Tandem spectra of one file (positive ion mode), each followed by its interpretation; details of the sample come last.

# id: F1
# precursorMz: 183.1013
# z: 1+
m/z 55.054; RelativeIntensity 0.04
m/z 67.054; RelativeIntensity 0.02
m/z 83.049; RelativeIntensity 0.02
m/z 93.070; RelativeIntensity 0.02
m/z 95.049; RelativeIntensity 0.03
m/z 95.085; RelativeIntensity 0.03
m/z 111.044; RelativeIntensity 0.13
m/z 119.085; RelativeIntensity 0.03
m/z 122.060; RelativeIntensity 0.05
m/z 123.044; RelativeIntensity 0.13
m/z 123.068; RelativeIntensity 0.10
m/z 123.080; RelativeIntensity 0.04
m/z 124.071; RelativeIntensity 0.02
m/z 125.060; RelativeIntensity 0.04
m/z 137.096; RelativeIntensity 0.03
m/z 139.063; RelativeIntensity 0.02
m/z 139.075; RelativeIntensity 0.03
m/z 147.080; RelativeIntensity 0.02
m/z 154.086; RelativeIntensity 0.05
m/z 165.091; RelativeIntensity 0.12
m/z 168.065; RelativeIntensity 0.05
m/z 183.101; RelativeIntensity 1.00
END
Ion C10H15O3+, likely [M+H]+ of C10H14O3; structure open. Confidence 0.92. Eluted at 338 s.
Assigned peaks: m/z 55.054 C4H7+; m/z 67.054 C5H7+; m/z 83.049 C5H7O+; m/z 93.070 C7H9+ (C3H6O3 lost); m/z 95.049 C6H7O+ (C4H8O2 lost); m/z 95.085 C7H11+ (C3H4O3 lost); m/z 111.044 C6H7O2+ (C4H8O lost); m/z 119.085 C9H11+ (CH2O2 + H2O lost); m/z 123.044 C7H7O2+ (C3H8O lost); m/z 123.080 C8H11O+ (C2H4O2 lost); m/z 125.060 C7H9O2+ (C3H6O lost); m/z 137.096 C9H13O+ (CH2O2 lost); m/z 139.075 C8H11O2+ (C2H4O lost); m/z 147.080 C10H11O+ (2 H2O lost); m/z 165.091 C10H13O2+ (H2O lost); m/z 183.101 precursor

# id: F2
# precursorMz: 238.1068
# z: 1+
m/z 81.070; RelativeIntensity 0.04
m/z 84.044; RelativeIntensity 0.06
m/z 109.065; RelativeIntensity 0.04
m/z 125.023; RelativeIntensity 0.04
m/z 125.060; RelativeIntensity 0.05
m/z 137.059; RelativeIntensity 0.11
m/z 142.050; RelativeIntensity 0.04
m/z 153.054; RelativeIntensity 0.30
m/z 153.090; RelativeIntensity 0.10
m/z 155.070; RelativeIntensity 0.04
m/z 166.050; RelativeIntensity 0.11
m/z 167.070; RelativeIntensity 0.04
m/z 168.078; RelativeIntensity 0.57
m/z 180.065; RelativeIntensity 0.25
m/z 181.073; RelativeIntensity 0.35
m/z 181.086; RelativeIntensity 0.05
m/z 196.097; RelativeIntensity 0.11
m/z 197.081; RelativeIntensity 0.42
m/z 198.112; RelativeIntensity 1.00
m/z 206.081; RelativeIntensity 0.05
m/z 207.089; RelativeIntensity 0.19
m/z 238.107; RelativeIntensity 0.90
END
Ion formula C12H16NO4+; adduct and structure open. Confidence 0.99. Eluted at 337 s.
Assigned peaks: m/z 84.044 C4H6NO+; m/z 125.060 C7H9O2+; m/z 137.059 C8H9O2+; m/z 142.050 C6H8NO3+ (C6H8O lost); m/z 153.054 C8H9O3+ (C4H7NO lost); m/z 153.090 C9H13O2+ (C3H3NO2 lost); m/z 166.050 C8H8NO3+ (C4H8O lost); m/z 168.078 C9H12O3+•; m/z 180.065 C9H10NO3+ (C3H6O lost); m/z 181.073 C9H11NO3+•; m/z 181.086 C10H13O3+ (C2H3NO lost); m/z 196.097 C10H14NO3+ (C2H2O lost); m/z 197.081 C10H13O4+ (C2H3N lost); m/z 206.081 C11H12NO3+ (CH4O lost); m/z 207.089 C11H13NO3+•; m/z 238.107 precursor

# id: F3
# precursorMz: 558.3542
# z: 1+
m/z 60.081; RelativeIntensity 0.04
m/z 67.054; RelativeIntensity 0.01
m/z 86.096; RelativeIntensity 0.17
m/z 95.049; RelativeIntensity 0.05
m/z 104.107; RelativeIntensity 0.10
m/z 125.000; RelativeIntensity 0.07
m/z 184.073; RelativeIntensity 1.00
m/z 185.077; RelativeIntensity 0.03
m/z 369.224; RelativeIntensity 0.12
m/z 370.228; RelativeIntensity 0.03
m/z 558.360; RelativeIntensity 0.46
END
lysophosphatidylcholine; LPC 21:4; C29H52NO7P; [M+H]+. Eluted at 335 s.
Assigned peaks: m/z 60.081 C3H10N+; m/z 86.096 C5H12N+; m/z 95.049 C6H7O+; m/z 104.107 C5H14NO+; m/z 125.000 C2H6O4P+; m/z 184.073 C5H15NO4P+; m/z 558.360 precursor

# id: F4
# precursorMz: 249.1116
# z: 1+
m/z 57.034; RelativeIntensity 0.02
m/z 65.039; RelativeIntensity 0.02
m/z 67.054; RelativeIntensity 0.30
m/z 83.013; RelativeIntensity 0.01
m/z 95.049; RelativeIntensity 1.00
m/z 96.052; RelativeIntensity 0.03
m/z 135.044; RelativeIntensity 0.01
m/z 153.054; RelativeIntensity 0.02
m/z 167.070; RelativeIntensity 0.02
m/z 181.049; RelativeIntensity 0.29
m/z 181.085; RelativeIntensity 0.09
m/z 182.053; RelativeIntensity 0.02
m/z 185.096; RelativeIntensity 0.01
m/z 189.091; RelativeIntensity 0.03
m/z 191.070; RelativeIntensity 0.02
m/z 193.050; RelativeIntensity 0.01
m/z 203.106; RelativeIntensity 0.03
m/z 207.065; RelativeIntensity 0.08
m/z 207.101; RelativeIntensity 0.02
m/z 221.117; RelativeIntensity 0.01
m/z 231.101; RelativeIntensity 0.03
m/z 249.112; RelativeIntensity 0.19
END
Ion formula C14H17O4+; adduct and structure open. Confidence 1.00. Eluted at 341 s.
Assigned peaks: m/z 67.054 C5H7+; m/z 95.049 C6H7O+; m/z 181.049 C9H9O4+ (C5H8 lost); m/z 181.085 C10H13O3+ (C4H4O lost); m/z 207.065 C11H11O4+ (C3H6 lost); m/z 249.112 precursor

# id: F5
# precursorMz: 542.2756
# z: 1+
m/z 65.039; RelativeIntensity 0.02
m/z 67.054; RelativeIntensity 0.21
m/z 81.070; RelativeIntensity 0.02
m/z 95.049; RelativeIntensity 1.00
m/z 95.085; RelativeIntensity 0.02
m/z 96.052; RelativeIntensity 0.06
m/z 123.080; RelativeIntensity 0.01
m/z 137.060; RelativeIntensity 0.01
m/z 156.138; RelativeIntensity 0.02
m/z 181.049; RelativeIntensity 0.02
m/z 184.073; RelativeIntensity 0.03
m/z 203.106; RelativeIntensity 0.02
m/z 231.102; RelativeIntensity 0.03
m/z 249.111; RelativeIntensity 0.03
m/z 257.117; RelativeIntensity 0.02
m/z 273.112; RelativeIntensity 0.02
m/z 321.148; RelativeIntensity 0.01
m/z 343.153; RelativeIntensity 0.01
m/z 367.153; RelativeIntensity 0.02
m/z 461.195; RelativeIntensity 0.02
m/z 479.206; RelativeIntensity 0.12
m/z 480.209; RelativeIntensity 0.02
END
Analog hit: bisorbibutenolide | CC=CC=CC(=O)C1C(C2(C)OC(=O)C(C)=C2O)C2C(=C(O)C=CC=CC)C(=O)C1(C)C(=O)C2(C)O | [M+NH4]+ | delta +28.0313 | +C2H4. So [M+NH4]+ of C30H36O8. The link is tentative. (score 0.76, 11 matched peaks). Eluted at 338 s.
Assigned peaks: m/z 65.039 C5H5+; m/z 67.054 C5H7+; m/z 95.049 C6H7O+; m/z 95.085 C7H11+; m/z 123.080 C8H11O+; m/z 203.106 C13H15O2+; m/z 231.102 C14H15O3+; m/z 257.117 C16H17O3+; m/z 273.112 C16H17O4+

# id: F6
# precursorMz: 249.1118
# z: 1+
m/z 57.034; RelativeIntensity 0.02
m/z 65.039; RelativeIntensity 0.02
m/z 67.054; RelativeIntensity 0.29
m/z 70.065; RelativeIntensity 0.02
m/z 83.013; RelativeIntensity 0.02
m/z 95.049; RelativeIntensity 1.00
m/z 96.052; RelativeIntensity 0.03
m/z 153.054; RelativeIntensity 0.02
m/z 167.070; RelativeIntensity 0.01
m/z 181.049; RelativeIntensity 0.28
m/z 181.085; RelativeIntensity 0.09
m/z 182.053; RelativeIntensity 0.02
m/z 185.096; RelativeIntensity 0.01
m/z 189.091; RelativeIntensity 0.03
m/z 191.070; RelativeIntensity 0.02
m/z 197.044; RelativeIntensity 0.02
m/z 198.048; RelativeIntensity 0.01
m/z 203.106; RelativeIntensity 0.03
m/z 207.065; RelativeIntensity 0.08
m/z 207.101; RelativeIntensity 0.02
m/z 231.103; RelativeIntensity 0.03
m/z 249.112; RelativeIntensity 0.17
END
Ion formula C14H17O4+; adduct and structure open. Confidence 1.00. Eluted at 331 s.
Assigned peaks: m/z 67.054 C5H7+; m/z 95.049 C6H7O+; m/z 181.049 C9H9O4+ (C5H8 lost); m/z 181.085 C10H13O3+ (C4H4O lost); m/z 207.065 C11H11O4+ (C3H6 lost); m/z 249.112 precursor

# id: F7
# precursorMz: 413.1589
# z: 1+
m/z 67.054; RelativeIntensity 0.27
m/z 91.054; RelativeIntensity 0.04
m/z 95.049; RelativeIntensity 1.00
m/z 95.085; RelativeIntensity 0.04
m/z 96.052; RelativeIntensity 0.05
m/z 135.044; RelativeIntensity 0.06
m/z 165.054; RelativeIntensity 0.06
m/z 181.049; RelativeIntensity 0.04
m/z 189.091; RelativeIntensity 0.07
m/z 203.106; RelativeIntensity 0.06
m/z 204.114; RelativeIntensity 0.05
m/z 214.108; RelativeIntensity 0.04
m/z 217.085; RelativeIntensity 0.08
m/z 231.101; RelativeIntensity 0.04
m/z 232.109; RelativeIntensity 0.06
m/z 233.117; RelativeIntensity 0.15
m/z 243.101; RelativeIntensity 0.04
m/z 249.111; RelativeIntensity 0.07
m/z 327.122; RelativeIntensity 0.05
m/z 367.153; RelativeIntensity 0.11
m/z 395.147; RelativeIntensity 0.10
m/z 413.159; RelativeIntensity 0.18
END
Ion formula C23H25O7+; adduct and structure open. Confidence 0.99. Eluted at 334 s.
Assigned peaks: m/z 67.054 C5H7+; m/z 95.049 C6H7O+; m/z 135.044 C8H7O2+; m/z 165.054 C9H9O3+; m/z 181.049 C9H9O4+; m/z 189.091 C12H13O2+; m/z 203.106 C13H15O2+; m/z 217.085 C13H13O3+; m/z 231.101 C14H15O3+; m/z 233.117 C14H17O3+; m/z 249.111 C14H17O4+; m/z 327.122 C19H19O5+ (C4H6O2 lost); m/z 367.153 C22H23O5+ (CH2O2 lost); m/z 413.159 precursor

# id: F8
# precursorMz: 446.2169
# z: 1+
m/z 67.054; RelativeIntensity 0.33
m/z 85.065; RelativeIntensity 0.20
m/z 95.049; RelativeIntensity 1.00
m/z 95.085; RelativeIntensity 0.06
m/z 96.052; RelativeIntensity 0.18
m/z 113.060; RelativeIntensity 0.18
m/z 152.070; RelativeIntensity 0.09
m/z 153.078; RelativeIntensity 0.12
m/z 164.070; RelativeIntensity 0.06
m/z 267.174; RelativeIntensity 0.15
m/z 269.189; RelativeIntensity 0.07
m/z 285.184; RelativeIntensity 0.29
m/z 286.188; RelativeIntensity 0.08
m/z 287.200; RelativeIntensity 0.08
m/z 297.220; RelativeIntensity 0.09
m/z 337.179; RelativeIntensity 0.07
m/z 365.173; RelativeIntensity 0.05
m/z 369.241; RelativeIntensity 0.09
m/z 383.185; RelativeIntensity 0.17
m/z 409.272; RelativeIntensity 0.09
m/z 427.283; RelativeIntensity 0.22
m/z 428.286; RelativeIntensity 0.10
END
Ion C24H32NO7+, likely [M+NH4]+ of C24H28O7; structure open. Confidence 0.93. Eluted at 334 s.
Assigned peaks: m/z 67.054 C5H7+; m/z 85.065 C5H9O+; m/z 95.049 C6H7O+; m/z 95.085 C7H11+; m/z 113.060 C6H9O2+; m/z 152.070 C8H10NO2+; m/z 153.078 C8H11NO2+•; m/z 164.070 C9H10NO2+; m/z 267.174 C19H23O+; m/z 269.189 C19H25O+; m/z 285.184 C19H25O2+; m/z 287.200 C19H27O2+; m/z 297.220 C21H29O+; m/z 337.179 C22H25O3+; m/z 365.173 C23H25O4+ (CH7NO3 lost); m/z 383.185 C23H27O5+ (CH5NO2 lost)

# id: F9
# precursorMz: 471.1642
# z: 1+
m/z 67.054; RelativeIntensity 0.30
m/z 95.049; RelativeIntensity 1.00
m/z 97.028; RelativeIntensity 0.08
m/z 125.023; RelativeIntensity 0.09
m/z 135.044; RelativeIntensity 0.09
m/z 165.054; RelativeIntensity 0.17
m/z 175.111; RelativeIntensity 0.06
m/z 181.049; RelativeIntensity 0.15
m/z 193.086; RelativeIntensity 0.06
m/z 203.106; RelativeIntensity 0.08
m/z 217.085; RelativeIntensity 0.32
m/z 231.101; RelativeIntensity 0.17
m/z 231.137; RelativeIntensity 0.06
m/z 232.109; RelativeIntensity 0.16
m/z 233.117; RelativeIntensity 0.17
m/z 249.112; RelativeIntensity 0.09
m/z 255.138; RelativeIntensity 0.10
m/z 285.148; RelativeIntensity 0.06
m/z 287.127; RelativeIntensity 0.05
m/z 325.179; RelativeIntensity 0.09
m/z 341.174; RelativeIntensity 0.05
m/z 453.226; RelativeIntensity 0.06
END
Ion formula C25H27O9+; adduct and structure open. Confidence 0.97. Eluted at 335 s.
Assigned peaks: m/z 67.054 C5H7+; m/z 95.049 C6H7O+; m/z 97.028 C5H5O2+; m/z 125.023 C6H5O3+; m/z 135.044 C8H7O2+; m/z 165.054 C9H9O3+; m/z 175.111 C12H15O+; m/z 181.049 C9H9O4+; m/z 193.086 C11H13O3+; m/z 203.106 C13H15O2+; m/z 217.085 C13H13O3+; m/z 231.101 C14H15O3+; m/z 232.109 C14H16O3+•; m/z 233.117 C14H17O3+; m/z 249.112 C14H17O4+; m/z 255.138 C17H19O2+; m/z 285.148 C18H21O3+; m/z 287.127 C17H19O4+; m/z 325.179 C21H25O3+; m/z 341.174 C21H25O4+

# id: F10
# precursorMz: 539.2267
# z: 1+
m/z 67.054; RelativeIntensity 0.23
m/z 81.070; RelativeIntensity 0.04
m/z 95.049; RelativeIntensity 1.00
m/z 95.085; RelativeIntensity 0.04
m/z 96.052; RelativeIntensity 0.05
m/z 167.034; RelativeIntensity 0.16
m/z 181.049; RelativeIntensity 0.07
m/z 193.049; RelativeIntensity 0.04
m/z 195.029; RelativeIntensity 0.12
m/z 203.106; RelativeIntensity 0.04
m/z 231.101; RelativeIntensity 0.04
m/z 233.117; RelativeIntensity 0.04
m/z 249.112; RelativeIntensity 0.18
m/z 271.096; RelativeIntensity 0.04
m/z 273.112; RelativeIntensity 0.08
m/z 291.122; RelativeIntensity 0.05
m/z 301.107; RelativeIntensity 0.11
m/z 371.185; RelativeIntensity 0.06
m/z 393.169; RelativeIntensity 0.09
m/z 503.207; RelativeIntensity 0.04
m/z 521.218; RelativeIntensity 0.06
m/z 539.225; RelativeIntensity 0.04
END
Ion formula C30H35O9+; adduct and structure open. Confidence 1.00. Eluted at 333 s.
Assigned peaks: m/z 67.054 C5H7+; m/z 81.070 C6H9+; m/z 95.049 C6H7O+; m/z 167.034 C8H7O4+; m/z 181.049 C9H9O4+; m/z 195.029 C9H7O5+; m/z 231.101 C14H15O3+; m/z 249.112 C14H17O4+; m/z 273.112 C16H17O4+; m/z 291.122 C16H19O5+; m/z 301.107 C17H17O5+; m/z 371.185 C22H27O5+; m/z 393.169 C24H25O5+; m/z 521.218 C30H33O8+ (H2O lost); m/z 539.225 precursor

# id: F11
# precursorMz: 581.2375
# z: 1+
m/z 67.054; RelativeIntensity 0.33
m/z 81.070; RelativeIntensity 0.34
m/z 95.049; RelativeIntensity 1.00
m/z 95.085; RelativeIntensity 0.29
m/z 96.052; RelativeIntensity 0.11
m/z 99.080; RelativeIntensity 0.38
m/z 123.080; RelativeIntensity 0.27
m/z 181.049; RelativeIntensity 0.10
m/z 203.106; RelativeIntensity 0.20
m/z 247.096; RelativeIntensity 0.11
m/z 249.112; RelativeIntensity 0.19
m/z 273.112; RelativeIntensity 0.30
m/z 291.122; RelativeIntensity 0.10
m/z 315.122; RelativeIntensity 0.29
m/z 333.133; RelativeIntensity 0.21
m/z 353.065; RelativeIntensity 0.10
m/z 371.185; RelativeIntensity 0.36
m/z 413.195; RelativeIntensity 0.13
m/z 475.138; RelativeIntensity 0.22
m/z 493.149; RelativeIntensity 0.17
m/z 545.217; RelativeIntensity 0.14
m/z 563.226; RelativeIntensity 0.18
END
Ion formula probably C32H37O10+. Confidence 0.60. Eluted at 343 s.
Assigned peaks: m/z 67.054 C5H7+; m/z 81.070 C6H9+; m/z 95.049 C6H7O+; m/z 95.085 C7H11+; m/z 99.080 C6H11O+; m/z 123.080 C8H11O+; m/z 181.049 C9H9O4+; m/z 203.106 C13H15O2+; m/z 247.096 C14H15O4+; m/z 249.112 C14H17O4+; m/z 273.112 C16H17O4+; m/z 291.122 C16H19O5+; m/z 315.122 C18H19O5+; m/z 333.133 C18H21O6+; m/z 353.065 C19H13O7+; m/z 371.185 C22H27O5+; m/z 413.195 C24H29O6+; m/z 493.149 C27H25O9+ (C5H12O lost); m/z 545.217 C32H33O8+ (2 H2O lost); m/z 563.226 C32H35O9+ (H2O lost)

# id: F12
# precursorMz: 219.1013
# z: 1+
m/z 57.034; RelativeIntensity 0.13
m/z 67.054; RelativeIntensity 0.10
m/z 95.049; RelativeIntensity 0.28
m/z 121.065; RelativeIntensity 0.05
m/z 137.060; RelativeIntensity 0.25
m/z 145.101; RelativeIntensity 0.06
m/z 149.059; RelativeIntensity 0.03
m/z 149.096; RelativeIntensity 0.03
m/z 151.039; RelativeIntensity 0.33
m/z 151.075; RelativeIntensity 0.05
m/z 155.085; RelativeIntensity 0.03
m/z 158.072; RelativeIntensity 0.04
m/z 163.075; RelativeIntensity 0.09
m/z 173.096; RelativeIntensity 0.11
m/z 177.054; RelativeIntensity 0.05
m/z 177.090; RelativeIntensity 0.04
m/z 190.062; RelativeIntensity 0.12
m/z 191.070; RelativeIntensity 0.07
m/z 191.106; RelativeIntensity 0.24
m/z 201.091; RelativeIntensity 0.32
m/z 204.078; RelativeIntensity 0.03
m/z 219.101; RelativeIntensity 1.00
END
Ion formula C13H15O3+; adduct and structure open. Confidence 1.00. Eluted at 336 s.
Assigned peaks: m/z 57.034 C3H5O+; m/z 67.054 C5H7+; m/z 95.049 C6H7O+; m/z 121.065 C8H9O+ (C5H6O2 lost); m/z 137.060 C8H9O2+ (C5H6O lost); m/z 145.101 C11H13+ (C2H2O3 lost); m/z 149.059 C9H9O2+ (C4H6O lost); m/z 149.096 C10H13O+ (C3H2O2 lost); m/z 151.039 C8H7O3+ (C5H8 lost); m/z 151.075 C9H11O2+ (C4H4O lost); m/z 155.085 C12H11+ (CH2O2 + H2O lost); m/z 158.072 C11H10O+•; m/z 163.075 C10H11O2+ (C3H4O lost); m/z 173.096 C12H13O+ (CH2O2 lost); m/z 177.054 C10H9O3+ (C3H6 lost); m/z 177.090 C11H13O2+ (C2H2O lost); m/z 190.062 C11H10O3+•; m/z 191.070 C11H11O3+ (C2H4 lost); m/z 191.106 C12H15O2+ (CO lost); m/z 201.091 C13H13O2+ (H2O lost); m/z 219.101 precursor

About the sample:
Source given for the study: Alternaria
Mass spectrometer: Q Exactive
Preparation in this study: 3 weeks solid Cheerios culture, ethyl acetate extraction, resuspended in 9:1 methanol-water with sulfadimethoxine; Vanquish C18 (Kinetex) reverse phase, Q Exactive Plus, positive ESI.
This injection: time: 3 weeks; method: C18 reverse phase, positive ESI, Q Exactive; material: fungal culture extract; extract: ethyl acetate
Dataset: Chemical and Genetic Fungal Diversity
Repository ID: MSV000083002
